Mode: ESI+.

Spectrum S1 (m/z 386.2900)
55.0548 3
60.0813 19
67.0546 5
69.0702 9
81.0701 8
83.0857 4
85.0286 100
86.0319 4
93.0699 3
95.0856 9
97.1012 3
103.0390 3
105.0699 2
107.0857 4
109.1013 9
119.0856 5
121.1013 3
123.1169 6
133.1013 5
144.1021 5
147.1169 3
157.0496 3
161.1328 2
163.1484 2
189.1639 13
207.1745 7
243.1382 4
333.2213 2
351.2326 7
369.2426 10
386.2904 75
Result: Lipid: CAR 14:1;O (C21H39NO5, [M+H]+). RT = 4.0 min.
Assigned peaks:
m/z 60.0813 C3H10N+
m/z 67.0546 C5H7+
m/z 69.0702 C5H9+
m/z 81.0701 C6H9+
m/z 83.0857 C6H11+
m/z 85.0286 C4H5O2+
m/z 95.0856 C7H11+
m/z 107.0857 C8H11+
m/z 109.1013 C8H13+
m/z 119.0856 C9H11+
m/z 123.1169 C9H15+
m/z 133.1013 C10H13+
m/z 144.1021 C7H14NO2+
m/z 189.1639 C14H21+ loss of C7H19NO5
m/z 207.1745 C14H23O+ loss of C7H17NO4
m/z 386.2904 C21H40NO5+ precursor

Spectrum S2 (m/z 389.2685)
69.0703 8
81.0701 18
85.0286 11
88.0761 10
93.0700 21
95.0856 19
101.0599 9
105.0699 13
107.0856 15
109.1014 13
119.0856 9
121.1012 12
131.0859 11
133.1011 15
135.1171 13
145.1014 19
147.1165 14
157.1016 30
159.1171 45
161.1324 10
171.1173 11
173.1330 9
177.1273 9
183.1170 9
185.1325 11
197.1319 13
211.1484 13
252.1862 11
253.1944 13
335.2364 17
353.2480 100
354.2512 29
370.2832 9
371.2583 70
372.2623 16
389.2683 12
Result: Composition C24H37O4+; not identified further. Confidence 1.00. RT = 3.9 min.
Assigned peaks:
m/z 69.0703 C5H9+
m/z 81.0701 C6H9+
m/z 85.0286 C4H5O2+
m/z 93.0700 C7H9+
m/z 95.0856 C7H11+
m/z 101.0599 C5H9O2+
m/z 105.0699 C8H9+
m/z 107.0856 C8H11+
m/z 109.1014 C8H13+
m/z 119.0856 C9H11+
m/z 121.1012 C9H13+
m/z 131.0859 C10H11+
m/z 133.1011 C10H13+
m/z 135.1171 C10H15+
m/z 145.1014 C11H13+
m/z 147.1165 C11H15+
m/z 157.1016 C12H13+
m/z 159.1171 C12H15+
m/z 161.1324 C12H17+
m/z 171.1173 C13H15+
m/z 173.1330 C13H17+
m/z 177.1273 C12H17O+
m/z 183.1170 C14H15+
m/z 185.1325 C14H17+
m/z 197.1319 C15H17+ loss of C9H20O4
m/z 211.1484 C16H19+ loss of C8H18O4
m/z 252.1862 C19H24+•
m/z 253.1944 C19H25+ loss of C5H12O4
m/z 335.2364 C24H31O+ loss of 3 H2O
m/z 353.2480 C24H33O2+ loss of 2 H2O
m/z 371.2583 C24H35O3+ loss of H2O
m/z 389.2683 C24H37O4+ precursor

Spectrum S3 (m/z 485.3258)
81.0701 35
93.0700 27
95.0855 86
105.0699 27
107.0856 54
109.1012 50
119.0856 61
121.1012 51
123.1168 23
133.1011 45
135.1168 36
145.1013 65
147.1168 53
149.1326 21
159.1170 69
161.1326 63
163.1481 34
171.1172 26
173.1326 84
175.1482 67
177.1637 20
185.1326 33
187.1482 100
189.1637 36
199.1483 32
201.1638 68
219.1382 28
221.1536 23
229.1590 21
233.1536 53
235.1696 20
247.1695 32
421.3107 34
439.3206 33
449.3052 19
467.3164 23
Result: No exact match. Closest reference: Asiatic Acid, CC1CCC2(C(=O)O)CCC3(C)C(=CCC4C5(C)CC(O)C(O)C(C)(CO)C5CCC43C)C2C1C ([M+H-H2O]+ 471.3469), shifted by +13.9793 (+O -H2). 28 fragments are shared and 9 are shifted. That gives C30H45O5+. Probably CH2 oxidized to a carbonyl; the site is not known. Treat the relationship as a lead only. RT = 4.4 min.
Assigned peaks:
m/z 81.0701 C6H9+
m/z 93.0700 C7H9+
m/z 95.0855 C7H11+
m/z 105.0699 C8H9+
m/z 107.0856 C8H11+
m/z 109.1012 C8H13+
m/z 119.0856 C9H11+
m/z 121.1012 C9H13+
m/z 133.1011 C10H13+
m/z 135.1168 C10H15+
m/z 145.1013 C11H13+
m/z 147.1168 C11H15+
m/z 149.1326 C11H17+
m/z 159.1170 C12H15+
m/z 161.1326 C12H17+
m/z 163.1481 C12H19+
m/z 171.1172 C13H15+
m/z 173.1326 C13H17+
m/z 175.1482 C13H19+
m/z 177.1637 C13H21+
m/z 187.1482 C14H19+
m/z 189.1637 C14H21+
m/z 199.1483 C15H19+
m/z 201.1638 C15H21+
m/z 219.1382 C14H19O2+
m/z 229.1590 C16H21O+
m/z 233.1536 C15H21O2+
m/z 247.1695 C16H23O2+
m/z 421.3107 C29H41O2+ loss of CH2O2 + H2O
m/z 439.3206 C29H43O3+ loss of CH2O2
m/z 449.3052 C30H41O3+ loss of 2 H2O
m/z 467.3164 C30H43O4+ loss of H2O

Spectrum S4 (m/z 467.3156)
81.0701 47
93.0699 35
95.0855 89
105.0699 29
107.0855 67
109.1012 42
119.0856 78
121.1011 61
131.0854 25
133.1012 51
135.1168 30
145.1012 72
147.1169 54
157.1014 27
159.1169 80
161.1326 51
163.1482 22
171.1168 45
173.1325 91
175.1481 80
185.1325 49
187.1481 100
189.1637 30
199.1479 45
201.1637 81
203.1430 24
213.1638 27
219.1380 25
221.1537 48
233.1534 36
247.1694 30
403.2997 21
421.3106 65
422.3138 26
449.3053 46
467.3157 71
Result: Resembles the [M+H-H2O]+ spectrum of Asiatic Acid (CC1CCC2(C(=O)O)CCC3(C)C(=CCC4C5(C)CC(O)C(O)C(C)(CO)C5CCC43C)C2C1C, m/z 471.3469); the precursor differs by -H4. 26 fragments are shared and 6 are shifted. Ion formula C30H43O4+. The scaffold is a hypothesis. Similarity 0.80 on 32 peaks. May be an in-source fragment of S3. RT = 4.4 min.
Assigned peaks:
m/z 81.0701 C6H9+
m/z 93.0699 C7H9+
m/z 95.0855 C7H11+
m/z 105.0699 C8H9+
m/z 107.0855 C8H11+
m/z 109.1012 C8H13+
m/z 119.0856 C9H11+
m/z 121.1011 C9H13+
m/z 131.0854 C10H11+
m/z 133.1012 C10H13+
m/z 135.1168 C10H15+
m/z 145.1012 C11H13+
m/z 147.1169 C11H15+
m/z 157.1014 C12H13+
m/z 159.1169 C12H15+
m/z 161.1326 C12H17+
m/z 163.1482 C12H19+
m/z 171.1168 C13H15+
m/z 173.1325 C13H17+
m/z 175.1481 C13H19+
m/z 185.1325 C14H17+
m/z 187.1481 C14H19+
m/z 189.1637 C14H21+
m/z 199.1479 C15H19+
m/z 201.1637 C15H21+
m/z 213.1638 C16H21+
m/z 247.1694 C16H23O2+
m/z 403.2997 C29H39O+ loss of CH2O2 + H2O
m/z 421.3106 C29H41O2+ loss of CH2O2
m/z 449.3053 C30H41O3+ loss of H2O
m/z 467.3157 C30H43O4+ precursor

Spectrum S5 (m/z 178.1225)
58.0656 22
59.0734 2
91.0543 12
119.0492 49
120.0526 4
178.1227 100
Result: Composition C11H16NO+; not identified further. Confidence 1.00. RT = 4.5 min.
Assigned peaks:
m/z 58.0656 C3H8N+ loss of C8H8O
m/z 91.0543 C7H7+ loss of C4H9NO
m/z 119.0492 C8H7O+ loss of C3H9N
m/z 178.1227 C11H16NO+ precursor
Chance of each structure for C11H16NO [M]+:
34% (3-formylphenyl)methyl-trimethylazanium, C[N+](C)(C)Cc1cccc(C=O)c1
27% (2-formylphenyl)methyl-trimethylazanium, C[N+](C)(C)Cc1ccccc1C=O
16% trimethyl(phenacyl)azanium, C[N+](C)(C)CC(=O)c1ccccc1
4% (4-formylphenyl)methyl-trimethylazanium, C[N+](C)(C)Cc1ccc(C=O)cc1
19% none of these

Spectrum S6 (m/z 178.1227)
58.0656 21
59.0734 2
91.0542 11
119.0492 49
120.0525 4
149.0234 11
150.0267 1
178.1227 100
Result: Composition C11H16NO+; not identified further. Confidence 1.00. RT = 4.4 min.
Assigned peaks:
m/z 58.0656 C3H8N+ loss of C8H8O
m/z 91.0542 C7H7+ loss of C4H9NO
m/z 119.0492 C8H7O+ loss of C3H9N
m/z 178.1227 C11H16NO+ precursor
Chance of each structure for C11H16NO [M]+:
34% (3-formylphenyl)methyl-trimethylazanium, C[N+](C)(C)Cc1cccc(C=O)c1
27% (2-formylphenyl)methyl-trimethylazanium, C[N+](C)(C)Cc1ccccc1C=O
16% trimethyl(phenacyl)azanium, C[N+](C)(C)CC(=O)c1ccccc1
4% (4-formylphenyl)methyl-trimethylazanium, C[N+](C)(C)Cc1ccc(C=O)cc1
19% none of these

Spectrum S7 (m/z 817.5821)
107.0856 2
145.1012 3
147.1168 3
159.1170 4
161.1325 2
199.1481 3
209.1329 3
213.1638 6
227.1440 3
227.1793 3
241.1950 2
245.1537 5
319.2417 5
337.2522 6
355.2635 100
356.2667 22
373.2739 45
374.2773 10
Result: Composition C48H81O10+; not identified further. Confidence 1.00. RT = 4.3 min.
Assigned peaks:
m/z 159.1170 C12H15+
m/z 213.1638 C16H21+
m/z 245.1537 C16H21O2+
m/z 319.2417 C24H31+
m/z 337.2522 C24H33O+
m/z 355.2635 C24H35O2+
m/z 373.2739 C24H37O3+
Chance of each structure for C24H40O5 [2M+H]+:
30% cholic acid, CC(CCC(=O)O)C1CCC2C3C(O)CC4CC(O)CCC4(C)C3CC(O)C12C
70% none of these

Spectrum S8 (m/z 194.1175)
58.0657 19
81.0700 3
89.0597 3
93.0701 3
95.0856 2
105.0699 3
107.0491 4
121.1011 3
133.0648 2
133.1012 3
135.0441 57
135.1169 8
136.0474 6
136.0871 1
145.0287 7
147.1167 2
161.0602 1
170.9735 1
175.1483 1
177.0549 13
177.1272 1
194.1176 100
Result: Composition C11H16NO2+; not identified further. Confidence 1.00. RT = 3.9 min.
Assigned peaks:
m/z 58.0657 C3H8N+ loss of C8H8O2
m/z 81.0700 C6H9+ loss of C5H7NO2
m/z 93.0701 C7H9+ loss of C4H7NO2
m/z 95.0856 C7H11+ loss of C4H5NO2
m/z 105.0699 C8H9+ loss of C3H7NO2
m/z 107.0491 C7H7O+ loss of C4H9NO
m/z 121.1011 C9H13+ loss of C2H3NO2
m/z 133.0648 C9H9O+ loss of C2H7NO
m/z 133.1012 C10H13+ loss of CH3NO2
m/z 135.0441 C8H7O2+ loss of C3H9N
m/z 135.1169 C10H15+ loss of CHNO2
m/z 194.1176 C11H16NO2+ precursor
Chance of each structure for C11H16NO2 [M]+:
15% (4-carboxyphenyl)methyl-trimethylazanium, C[N+](C)(C)Cc1ccc(C(=O)O)cc1
85% none of these

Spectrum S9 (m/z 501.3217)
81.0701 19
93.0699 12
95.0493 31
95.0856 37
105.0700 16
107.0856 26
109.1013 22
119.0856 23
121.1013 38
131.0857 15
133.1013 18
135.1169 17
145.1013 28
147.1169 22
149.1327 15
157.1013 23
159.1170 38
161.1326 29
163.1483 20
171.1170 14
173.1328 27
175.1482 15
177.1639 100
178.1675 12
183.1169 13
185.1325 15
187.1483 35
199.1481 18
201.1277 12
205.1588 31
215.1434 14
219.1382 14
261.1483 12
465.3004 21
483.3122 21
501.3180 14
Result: Composition C30H45O6+; not identified further. Confidence 1.00. RT = 4.2 min.
Assigned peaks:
m/z 81.0701 C6H9+
m/z 93.0699 C7H9+
m/z 95.0493 C6H7O+
m/z 95.0856 C7H11+
m/z 105.0700 C8H9+
m/z 107.0856 C8H11+
m/z 109.1013 C8H13+
m/z 119.0856 C9H11+
m/z 121.1013 C9H13+
m/z 131.0857 C10H11+
m/z 133.1013 C10H13+
m/z 135.1169 C10H15+
m/z 145.1013 C11H13+
m/z 147.1169 C11H15+
m/z 149.1327 C11H17+
m/z 157.1013 C12H13+
m/z 159.1170 C12H15+
m/z 161.1326 C12H17+
m/z 163.1483 C12H19+
m/z 171.1170 C13H15+
m/z 173.1328 C13H17+
m/z 175.1482 C13H19+
m/z 177.1639 C13H21+
m/z 183.1169 C14H15+
m/z 185.1325 C14H17+
m/z 187.1483 C14H19+
m/z 199.1481 C15H19+
m/z 201.1277 C14H17O+
m/z 205.1588 C14H21O+
m/z 215.1434 C15H19O+
m/z 219.1382 C14H19O2+
m/z 261.1483 C16H21O3+
m/z 465.3004 C30H41O4+ loss of 2 H2O
m/z 483.3122 C30H43O5+ loss of H2O
m/z 501.3180 C30H45O6+ precursor

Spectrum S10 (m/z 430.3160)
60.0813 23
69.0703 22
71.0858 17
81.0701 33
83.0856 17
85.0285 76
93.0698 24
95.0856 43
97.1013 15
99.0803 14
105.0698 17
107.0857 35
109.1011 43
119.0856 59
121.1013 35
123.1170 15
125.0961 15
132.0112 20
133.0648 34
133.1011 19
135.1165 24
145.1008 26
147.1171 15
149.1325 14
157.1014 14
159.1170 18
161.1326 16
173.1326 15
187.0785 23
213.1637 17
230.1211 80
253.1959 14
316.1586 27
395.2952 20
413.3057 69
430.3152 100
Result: Fragments are those of a acylcarnitine. Mass fits CAR 16:1;O2, C23H43NO6, as [M+H]+. RT = 4.4 min.
Assigned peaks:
m/z 60.0813 C3H10N+
m/z 69.0703 C5H9+
m/z 71.0858 C5H11+
m/z 81.0701 C6H9+
m/z 83.0856 C6H11+
m/z 85.0285 C4H5O2+
m/z 93.0698 C7H9+
m/z 95.0856 C7H11+
m/z 97.1013 C7H13+
m/z 99.0803 C6H11O+
m/z 105.0698 C8H9+
m/z 107.0857 C8H11+
m/z 109.1011 C8H13+
m/z 119.0856 C9H11+
m/z 121.1013 C9H13+
m/z 123.1170 C9H15+
m/z 125.0961 C8H13O+
m/z 133.0648 C9H9O+
m/z 133.1011 C10H13+
m/z 135.1165 C10H15+
m/z 145.1008 C11H13+
m/z 147.1171 C11H15+
m/z 149.1325 C11H17+
m/z 157.1014 C12H13+
m/z 159.1170 C12H15+
m/z 161.1326 C12H17+
m/z 173.1326 C13H17+
m/z 213.1637 C16H21+
m/z 430.3152 C23H44NO6+ precursor

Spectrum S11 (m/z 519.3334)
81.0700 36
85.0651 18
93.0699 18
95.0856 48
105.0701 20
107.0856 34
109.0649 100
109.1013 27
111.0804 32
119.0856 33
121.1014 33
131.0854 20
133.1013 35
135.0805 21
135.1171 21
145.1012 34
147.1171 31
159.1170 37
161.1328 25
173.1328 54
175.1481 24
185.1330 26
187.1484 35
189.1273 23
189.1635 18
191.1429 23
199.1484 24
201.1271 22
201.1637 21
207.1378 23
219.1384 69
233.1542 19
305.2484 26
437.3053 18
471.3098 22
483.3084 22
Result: Likely formula C30H46O7 ([M+H]+, ion C30H47O7+). Confidence 0.94. RT = 4.1 min.
Assigned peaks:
m/z 81.0700 C6H9+
m/z 85.0651 C5H9O+
m/z 93.0699 C7H9+
m/z 95.0856 C7H11+
m/z 105.0701 C8H9+
m/z 107.0856 C8H11+
m/z 109.0649 C7H9O+
m/z 109.1013 C8H13+
m/z 111.0804 C7H11O+
m/z 119.0856 C9H11+
m/z 121.1014 C9H13+
m/z 131.0854 C10H11+
m/z 133.1013 C10H13+
m/z 135.0805 C9H11O+
m/z 135.1171 C10H15+
m/z 145.1012 C11H13+
m/z 147.1171 C11H15+
m/z 159.1170 C12H15+
m/z 161.1328 C12H17+
m/z 173.1328 C13H17+
m/z 175.1481 C13H19+
m/z 185.1330 C14H17+
m/z 187.1484 C14H19+
m/z 189.1273 C13H17O+
m/z 189.1635 C14H21+
m/z 191.1429 C13H19O+
m/z 199.1484 C15H19+
m/z 201.1271 C14H17O+
m/z 201.1637 C15H21+
m/z 207.1378 C13H19O2+
m/z 219.1384 C14H19O2+
m/z 233.1542 C15H21O2+
m/z 305.2484 C20H33O2+
m/z 437.3053 C29H41O3+ loss of CH6O4
m/z 471.3098 C29H43O5+ loss of CH4O2
m/z 483.3084 C30H43O5+ loss of 2 H2O

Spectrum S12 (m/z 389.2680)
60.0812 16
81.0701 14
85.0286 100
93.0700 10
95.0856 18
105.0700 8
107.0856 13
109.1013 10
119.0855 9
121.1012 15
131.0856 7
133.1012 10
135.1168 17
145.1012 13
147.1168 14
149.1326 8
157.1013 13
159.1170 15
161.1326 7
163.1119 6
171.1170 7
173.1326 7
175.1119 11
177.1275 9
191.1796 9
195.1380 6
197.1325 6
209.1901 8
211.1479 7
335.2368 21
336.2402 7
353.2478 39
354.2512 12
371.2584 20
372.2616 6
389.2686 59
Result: Composition C24H37O4+; not identified further. Confidence 1.00. RT = 4.2 min.
Assigned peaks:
m/z 81.0701 C6H9+
m/z 85.0286 C4H5O2+
m/z 93.0700 C7H9+
m/z 95.0856 C7H11+
m/z 105.0700 C8H9+
m/z 107.0856 C8H11+
m/z 109.1013 C8H13+
m/z 119.0855 C9H11+
m/z 121.1012 C9H13+
m/z 131.0856 C10H11+
m/z 133.1012 C10H13+
m/z 135.1168 C10H15+
m/z 145.1012 C11H13+
m/z 147.1168 C11H15+
m/z 149.1326 C11H17+
m/z 157.1013 C12H13+
m/z 159.1170 C12H15+
m/z 161.1326 C12H17+
m/z 163.1119 C11H15O+
m/z 171.1170 C13H15+
m/z 173.1326 C13H17+
m/z 175.1119 C12H15O+
m/z 177.1275 C12H17O+
m/z 191.1796 C14H23+ loss of C10H14O4
m/z 195.1380 C12H19O2+ loss of C12H18O2
m/z 197.1325 C15H17+ loss of C9H20O4
m/z 209.1901 C14H25O+ loss of C10H12O3
m/z 211.1479 C16H19+ loss of C8H18O4
m/z 335.2368 C24H31O+ loss of 3 H2O
m/z 353.2478 C24H33O2+ loss of 2 H2O
m/z 371.2584 C24H35O3+ loss of H2O
m/z 389.2686 C24H37O4+ precursor

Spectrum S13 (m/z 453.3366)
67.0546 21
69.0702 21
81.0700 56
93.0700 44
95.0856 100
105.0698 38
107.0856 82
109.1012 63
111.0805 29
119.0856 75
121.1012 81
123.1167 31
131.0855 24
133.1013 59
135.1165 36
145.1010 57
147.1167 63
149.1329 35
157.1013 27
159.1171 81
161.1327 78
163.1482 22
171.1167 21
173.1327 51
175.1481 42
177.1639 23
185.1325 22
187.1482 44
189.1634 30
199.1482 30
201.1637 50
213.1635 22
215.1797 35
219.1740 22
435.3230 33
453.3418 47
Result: Composition C30H45O3+; not identified further. Class: Prenol lipids. Confidence 1.00. RT = 4.4 min.
Assigned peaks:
m/z 67.0546 C5H7+
m/z 69.0702 C5H9+
m/z 81.0700 C6H9+
m/z 93.0700 C7H9+
m/z 95.0856 C7H11+
m/z 105.0698 C8H9+
m/z 107.0856 C8H11+
m/z 109.1012 C8H13+
m/z 111.0805 C7H11O+
m/z 119.0856 C9H11+
m/z 121.1012 C9H13+
m/z 123.1167 C9H15+
m/z 131.0855 C10H11+
m/z 133.1013 C10H13+
m/z 135.1165 C10H15+
m/z 145.1010 C11H13+
m/z 147.1167 C11H15+
m/z 149.1329 C11H17+
m/z 157.1013 C12H13+
m/z 159.1171 C12H15+
m/z 161.1327 C12H17+
m/z 163.1482 C12H19+
m/z 171.1167 C13H15+
m/z 173.1327 C13H17+
m/z 175.1481 C13H19+
m/z 177.1639 C13H21+
m/z 185.1325 C14H17+
m/z 187.1482 C14H19+
m/z 189.1634 C14H21+
m/z 199.1482 C15H19+
m/z 201.1637 C15H21+
m/z 213.1635 C16H21+
m/z 215.1797 C16H23+
m/z 219.1740 C15H23O+
m/z 453.3418 C30H45O3+ precursor

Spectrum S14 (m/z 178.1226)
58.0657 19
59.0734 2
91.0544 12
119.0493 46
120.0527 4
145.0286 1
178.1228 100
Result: Composition C11H16NO+; not identified further. Confidence 1.00. RT = 4.1 min.
Assigned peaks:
m/z 58.0657 C3H8N+ loss of C8H8O
m/z 91.0544 C7H7+ loss of C4H9NO
m/z 119.0493 C8H7O+ loss of C3H9N
m/z 178.1228 C11H16NO+ precursor
Chance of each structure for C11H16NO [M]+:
34% (3-formylphenyl)methyl-trimethylazanium, C[N+](C)(C)Cc1cccc(C=O)c1
27% (2-formylphenyl)methyl-trimethylazanium, C[N+](C)(C)Cc1ccccc1C=O
16% trimethyl(phenacyl)azanium, C[N+](C)(C)CC(=O)c1ccccc1
4% (4-formylphenyl)methyl-trimethylazanium, C[N+](C)(C)Cc1ccc(C=O)cc1
19% none of these

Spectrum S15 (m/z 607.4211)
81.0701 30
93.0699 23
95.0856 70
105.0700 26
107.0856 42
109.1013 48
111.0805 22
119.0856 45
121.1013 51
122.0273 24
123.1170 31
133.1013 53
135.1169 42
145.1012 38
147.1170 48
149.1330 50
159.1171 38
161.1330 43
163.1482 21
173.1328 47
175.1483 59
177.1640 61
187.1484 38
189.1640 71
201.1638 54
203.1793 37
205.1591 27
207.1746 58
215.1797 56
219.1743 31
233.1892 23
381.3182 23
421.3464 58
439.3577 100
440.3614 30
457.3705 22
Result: Likely formula C35H58O8 ([M+H]+, ion C35H59O8+). Confidence 0.96. RT = 4.1 min.
Assigned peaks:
m/z 81.0701 C6H9+
m/z 93.0699 C7H9+
m/z 95.0856 C7H11+
m/z 105.0700 C8H9+
m/z 107.0856 C8H11+
m/z 109.1013 C8H13+
m/z 111.0805 C7H11O+
m/z 119.0856 C9H11+
m/z 121.1013 C9H13+
m/z 123.1170 C9H15+
m/z 133.1013 C10H13+
m/z 135.1169 C10H15+
m/z 145.1012 C11H13+
m/z 147.1170 C11H15+
m/z 149.1330 C11H17+
m/z 159.1171 C12H15+
m/z 161.1330 C12H17+
m/z 163.1482 C12H19+
m/z 173.1328 C13H17+
m/z 175.1483 C13H19+
m/z 177.1640 C13H21+
m/z 187.1484 C14H19+
m/z 189.1640 C14H21+
m/z 201.1638 C15H21+
m/z 203.1793 C15H23+
m/z 205.1591 C14H21O+
m/z 207.1746 C14H23O+
m/z 215.1797 C16H23+
m/z 219.1743 C15H23O+
m/z 233.1892 C16H25O+
m/z 439.3577 C30H47O2+ loss of C5H12O6
Chance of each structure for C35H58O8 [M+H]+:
13% CC1(C)CC2C3=CCC4C5(C)CCC(O)C(C)(CO)C5CCC4(C)C3(C)CCC2(C)C(OC2OCC(O)C(O)C2O)C1O
5% CC1(C)CC2C3=CCC4C5(C)CCC(O)C(C)(CO)C5CCC4(C)C3(C)CCC2(C)C(O)C1OC1OCC(O)C(O)C1O
82% none of these

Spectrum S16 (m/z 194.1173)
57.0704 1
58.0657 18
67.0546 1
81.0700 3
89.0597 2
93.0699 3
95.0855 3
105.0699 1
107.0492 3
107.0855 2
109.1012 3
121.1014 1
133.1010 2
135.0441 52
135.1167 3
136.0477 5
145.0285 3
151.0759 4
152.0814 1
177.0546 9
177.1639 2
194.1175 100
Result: Composition C11H16NO2+; not identified further. Confidence 1.00. RT = 4.6 min.
Assigned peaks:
m/z 58.0657 C3H8N+ loss of C8H8O2
m/z 81.0700 C6H9+ loss of C5H7NO2
m/z 93.0699 C7H9+ loss of C4H7NO2
m/z 95.0855 C7H11+ loss of C4H5NO2
m/z 107.0492 C7H7O+ loss of C4H9NO
m/z 107.0855 C8H11+ loss of C3H5NO2
m/z 109.1012 C8H13+ loss of C3H3NO2
m/z 133.1010 C10H13+ loss of CH3NO2
m/z 135.0441 C8H7O2+ loss of C3H9N
m/z 135.1167 C10H15+ loss of CHNO2
m/z 151.0759 C9H11O2+ loss of C2H5N
m/z 194.1175 C11H16NO2+ precursor
Chance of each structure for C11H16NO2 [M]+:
15% (4-carboxyphenyl)methyl-trimethylazanium, C[N+](C)(C)Cc1ccc(C(=O)O)cc1
85% none of these

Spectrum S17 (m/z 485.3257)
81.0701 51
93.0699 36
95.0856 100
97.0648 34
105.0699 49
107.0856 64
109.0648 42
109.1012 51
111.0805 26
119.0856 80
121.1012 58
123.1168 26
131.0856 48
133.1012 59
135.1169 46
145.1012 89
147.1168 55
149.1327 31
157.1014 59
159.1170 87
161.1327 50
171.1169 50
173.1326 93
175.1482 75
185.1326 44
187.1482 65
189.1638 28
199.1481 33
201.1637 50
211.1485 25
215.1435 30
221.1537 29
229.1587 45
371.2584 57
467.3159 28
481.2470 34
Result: Composition C30H45O5+; not identified further. Confidence 1.00. RT = 4.0 min.
Assigned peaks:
m/z 81.0701 C6H9+
m/z 93.0699 C7H9+
m/z 95.0856 C7H11+
m/z 97.0648 C6H9O+
m/z 105.0699 C8H9+
m/z 107.0856 C8H11+
m/z 109.0648 C7H9O+
m/z 109.1012 C8H13+
m/z 111.0805 C7H11O+
m/z 119.0856 C9H11+
m/z 121.1012 C9H13+
m/z 123.1168 C9H15+
m/z 131.0856 C10H11+
m/z 133.1012 C10H13+
m/z 135.1169 C10H15+
m/z 145.1012 C11H13+
m/z 147.1168 C11H15+
m/z 149.1327 C11H17+
m/z 157.1014 C12H13+
m/z 159.1170 C12H15+
m/z 161.1327 C12H17+
m/z 171.1169 C13H15+
m/z 173.1326 C13H17+
m/z 175.1482 C13H19+
m/z 185.1326 C14H17+
m/z 187.1482 C14H19+
m/z 189.1638 C14H21+
m/z 199.1481 C15H19+
m/z 201.1637 C15H21+
m/z 211.1485 C16H19+
m/z 215.1435 C15H19O+
m/z 221.1537 C14H21O2+
m/z 229.1587 C16H21O+
m/z 371.2584 C24H35O3+ loss of C6H10O2
m/z 467.3159 C30H43O4+ loss of H2O

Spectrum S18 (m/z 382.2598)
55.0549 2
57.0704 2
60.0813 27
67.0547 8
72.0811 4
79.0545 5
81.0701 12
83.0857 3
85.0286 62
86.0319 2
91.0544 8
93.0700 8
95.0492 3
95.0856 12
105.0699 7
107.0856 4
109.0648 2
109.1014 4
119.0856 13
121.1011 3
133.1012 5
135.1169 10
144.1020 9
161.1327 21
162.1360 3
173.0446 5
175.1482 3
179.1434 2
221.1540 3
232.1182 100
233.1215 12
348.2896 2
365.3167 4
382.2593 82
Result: CAR 14:3;O, C21H35NO5, [M+H]+; acylcarnitine by its class-specific fragments. RT = 4.1 min.
Assigned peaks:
m/z 60.0813 C3H10N+
m/z 67.0547 C5H7+
m/z 79.0545 C6H7+
m/z 81.0701 C6H9+
m/z 85.0286 C4H5O2+
m/z 91.0544 C7H7+
m/z 93.0700 C7H9+
m/z 95.0856 C7H11+
m/z 105.0699 C8H9+
m/z 109.1014 C8H13+
m/z 119.0856 C9H11+
m/z 133.1012 C10H13+
m/z 135.1169 C10H15+
m/z 144.1020 C7H14NO2+
m/z 161.1327 C12H17+
m/z 173.0446 C7H9O5+
m/z 232.1182 C10H18NO5+ loss of C11H18
m/z 382.2593 C21H36NO5+ precursor

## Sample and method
Organism or sample type: Mus musculus
Instrument: Q Exactive
Preparation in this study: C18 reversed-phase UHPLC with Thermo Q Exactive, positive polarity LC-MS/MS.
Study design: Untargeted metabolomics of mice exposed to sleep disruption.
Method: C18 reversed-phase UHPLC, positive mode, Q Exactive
Treatment: sleep disruption (group not specified)
Strain: C57BL/6N
Title: ONR MouseStudy
Tags: Sleep disruption
Accession: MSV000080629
